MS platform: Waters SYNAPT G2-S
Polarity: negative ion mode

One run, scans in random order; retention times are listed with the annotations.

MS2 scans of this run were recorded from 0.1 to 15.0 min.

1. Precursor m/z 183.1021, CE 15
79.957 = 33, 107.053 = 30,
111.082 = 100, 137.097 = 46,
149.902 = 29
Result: Fragments: 137.097 C9H13O-, 111.082 C7H11O-. Composition C10H15O3-; not identified further. Retention 4.00 min.

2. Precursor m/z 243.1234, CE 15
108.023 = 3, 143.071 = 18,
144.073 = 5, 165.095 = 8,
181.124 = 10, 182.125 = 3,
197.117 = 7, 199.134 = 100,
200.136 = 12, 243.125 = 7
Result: Composition C12H19O5-; not identified further. Retention 5.19 min.

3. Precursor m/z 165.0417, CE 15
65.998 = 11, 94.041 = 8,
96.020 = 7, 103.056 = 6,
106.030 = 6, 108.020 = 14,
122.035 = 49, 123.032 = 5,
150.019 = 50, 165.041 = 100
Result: Peaks explained: 108.020 C4H2N3O-, 96.020 C3H2N3O-, 94.041 C4H4N3-, 65.998 C3NO-. Ion C6H5N4O2-, likely [M-H]- of C6H6N4O2; structure open. Retention 1.78 min.
Chance of each structure for C6H6N4O2 [M-H]-: 3-Methylxanthine, Cn1c(=O)[nH]c(=O)c2[nH]cnc21 (0.39) | 7-methylxanthine, Cn1cnc2nc(O)nc(O)c21 (0.06) | 4-methyl-1H-pyrazolo[4,5-d]pyrimidine-5,7-dione, Cn1c(=O)[nH]c(=O)c2[nH]ncc21 (0.06) | 3-methyl-7,9-dihydropurine-6,8-dione, Cn1cnc(=O)c2[nH]c(=O)[nH]c21 (0.05) | something else (0.44)

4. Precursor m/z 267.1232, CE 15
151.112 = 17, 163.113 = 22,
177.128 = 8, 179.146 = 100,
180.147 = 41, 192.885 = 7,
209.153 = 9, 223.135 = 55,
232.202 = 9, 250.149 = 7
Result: Fragments: 223.135 C13H19O3-, 179.146 C12H19O-. Ion C14H19O5-, likely [M-H]- of C14H20O5; structure open. Retention 7.09 min.
Chance of each structure for C14H20O5 [M-H]-: CCCCCc1oc(CCC(=O)O)c(C(=O)O)c1C (0.45) | 2-(2-carboxyethyl)-4,5-dipropylfuran-3-carboxylic acid, CCCc1oc(CCC(=O)O)c(C(=O)O)c1CCC (0.04) | something else (0.51)

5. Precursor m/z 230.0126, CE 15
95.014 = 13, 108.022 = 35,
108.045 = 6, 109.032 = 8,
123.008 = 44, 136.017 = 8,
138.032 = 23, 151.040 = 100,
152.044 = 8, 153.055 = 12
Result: Ion C8H8NO5S-, likely [M-H]- of C8H9NO5S; structure open. Likely class: Organooxygen compounds. Retention 2.22 min.

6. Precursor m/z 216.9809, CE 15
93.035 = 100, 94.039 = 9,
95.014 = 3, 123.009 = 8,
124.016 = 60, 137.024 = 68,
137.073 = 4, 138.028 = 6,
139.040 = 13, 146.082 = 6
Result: Fragments: 137.024 C7H5O3-, 93.035 C6H5O-. Ion C7H5O6S-, likely [M-H]- of C7H6O6S; structure open. Likely class: Organic sulfuric acids and derivatives. Retention 1.95 min.

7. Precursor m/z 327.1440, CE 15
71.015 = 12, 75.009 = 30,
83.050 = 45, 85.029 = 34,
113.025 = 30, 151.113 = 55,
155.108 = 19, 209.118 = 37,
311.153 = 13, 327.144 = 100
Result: Fragment formulas: 209.118 C12H17O3-, 151.113 C10H15O-, 113.025 C5H5O3-, 85.029 C4H5O2-, 83.050 C5H7O-, 75.009 C2H3O3-. Best ion formula, uncertain: C16H23O7-. Retention 6.61 min.

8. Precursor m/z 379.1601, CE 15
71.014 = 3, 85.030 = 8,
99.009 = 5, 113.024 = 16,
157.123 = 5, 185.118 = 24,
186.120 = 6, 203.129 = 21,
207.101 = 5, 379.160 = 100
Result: Fragment formulas: 203.129 C10H19O4-, 185.118 C10H17O3-. Ion C16H27O10-, likely [M-H]- of C16H28O10; structure open. Retention 3.12 min.

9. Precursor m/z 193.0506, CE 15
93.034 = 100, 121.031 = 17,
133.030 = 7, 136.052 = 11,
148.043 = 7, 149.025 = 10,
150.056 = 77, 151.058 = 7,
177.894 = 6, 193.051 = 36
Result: Peaks explained: 121.031 C7H5O2-, 93.034 C6H5O-. Composition C10H9O4-; not identified further. Retention 2.99 min.

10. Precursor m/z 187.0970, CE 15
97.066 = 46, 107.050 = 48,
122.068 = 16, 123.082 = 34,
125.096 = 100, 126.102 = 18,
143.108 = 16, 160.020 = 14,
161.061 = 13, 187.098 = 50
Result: Main product ions: 143.108 C8H15O2-, 125.096 C8H13O-, 123.082 C8H11O-, 107.050 C7H7O-, 97.066 C6H9O-. Ion C9H15O4-, likely [M-H]- of C9H16O4; structure open. Retention 4.32 min.
Chance of each structure for C9H16O4 [M-H]-: Azelaic acid, O=C(O)CCCCCCCC(=O)O (0.44) | something else (0.56)

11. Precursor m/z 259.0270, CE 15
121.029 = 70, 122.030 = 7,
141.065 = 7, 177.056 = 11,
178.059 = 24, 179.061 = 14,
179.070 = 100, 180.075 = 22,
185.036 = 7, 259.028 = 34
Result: Assigned ions: 179.070 C10H11O3-, 177.056 C10H9O3-, 121.029 C7H5O2-. Ion C10H11O6S-, likely [M-H]- of C10H12O6S; structure open. Likely class: Organic sulfuric acids and derivatives. Retention 2.63 min.
Chance of each structure for C10H12O6S [M-H]-: CC(=O)CCc1ccc(OS(=O)(=O)O)c(O)c1 (in silico) (0.06) | CC(=O)CCc1ccc(O)c(OS(=O)(=O)O)c1 (in silico) (0.05) | something else (0.89)

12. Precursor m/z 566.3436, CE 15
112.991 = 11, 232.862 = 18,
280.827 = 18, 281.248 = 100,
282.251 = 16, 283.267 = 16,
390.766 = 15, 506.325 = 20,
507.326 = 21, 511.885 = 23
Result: Main product ions: 506.325 C25H49NO7P-, 283.267 C18H35O2-, 281.248 C18H33O2-. Lipid: LPC 18:1 (C26H52NO7P, [M+HCOO]-). Double-bond position and branching are not determined. Retention 8.98 min.

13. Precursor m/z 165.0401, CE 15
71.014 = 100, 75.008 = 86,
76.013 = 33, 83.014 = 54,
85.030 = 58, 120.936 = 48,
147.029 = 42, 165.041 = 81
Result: Fragment formulas: 75.008 C2H3O3-, 71.014 C3H3O2-. Ion C5H9O6-, likely [M-H]- of C5H10O6; structure open. Retention 0.73 min.
Chance of each structure for C5H10O6 [M-H]-: Xylonic acid, O=C(O)C(O)C(O)C(O)CO (0.39) | Apionic acid, O=C(O)C(O)C(O)(CO)CO (0.07) | 2-hydroperoxy-5-(hydroxymethyl)oxolane-3,4-diol, OCC1OC(OO)C(O)C1O (0.07) | 2-(hydroxymethyl)oxolane-2,3,4,5-tetrol, OCC1(O)OC(O)C(O)C1O (0.04) | 2,3,5,5-tetrahydroxypentanoic acid, O=C(O)C(O)C(O)CC(O)O (0.03) | something else (0.40)

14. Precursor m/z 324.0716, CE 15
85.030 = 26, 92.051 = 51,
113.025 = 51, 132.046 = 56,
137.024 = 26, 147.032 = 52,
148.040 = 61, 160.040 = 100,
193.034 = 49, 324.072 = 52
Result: Peaks explained: 193.034 C6H9O7-, 160.040 C9H6NO2-, 148.040 C8H6NO2-, 132.046 C8H6NO-, 113.025 C5H5O3-, 92.051 C6H6N-. Ion C14H14NO8-, likely [M-H]- of C14H15NO8; structure open. Retention 2.02 min.

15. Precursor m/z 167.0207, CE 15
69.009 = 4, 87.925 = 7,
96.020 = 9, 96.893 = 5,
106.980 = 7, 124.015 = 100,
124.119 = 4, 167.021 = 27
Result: Assigned ions: 124.015 C4H2N3O2-, 96.020 C3H2N3O-, 69.009 C2HN2O-. Composition C5H3N4O3-; not identified further. Retention 0.87 min.

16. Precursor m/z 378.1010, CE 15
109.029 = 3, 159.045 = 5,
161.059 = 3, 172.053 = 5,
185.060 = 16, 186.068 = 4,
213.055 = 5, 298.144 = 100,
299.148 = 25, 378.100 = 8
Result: Assigned ions: 298.144 C18H20NO3-, 185.060 C12H9O2-. Ion C18H20NO6S-, likely [M-H]- of C18H21NO6S; structure open. Retention 7.18 min.

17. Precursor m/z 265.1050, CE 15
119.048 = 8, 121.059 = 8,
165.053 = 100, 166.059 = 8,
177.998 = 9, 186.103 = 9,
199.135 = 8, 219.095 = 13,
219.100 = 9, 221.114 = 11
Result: Composition C12H18NaO5-; not identified further. Another ion of the same compound would help confirm this. Retention 5.20 min.

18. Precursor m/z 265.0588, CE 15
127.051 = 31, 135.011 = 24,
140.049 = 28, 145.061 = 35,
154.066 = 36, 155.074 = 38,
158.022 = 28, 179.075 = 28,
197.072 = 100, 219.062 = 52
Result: Ion C13H10N2NaO3-, likely [M+Na-2H]- of C13H12N2O3; structure open. Another ion of the same compound would help confirm this. Retention 3.78 min.

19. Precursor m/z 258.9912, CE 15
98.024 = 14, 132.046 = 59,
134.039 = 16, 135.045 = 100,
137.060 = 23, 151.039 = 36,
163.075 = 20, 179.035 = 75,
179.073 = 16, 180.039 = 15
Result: Composition C9H7O7S-; not identified further. Retention 2.31 min.
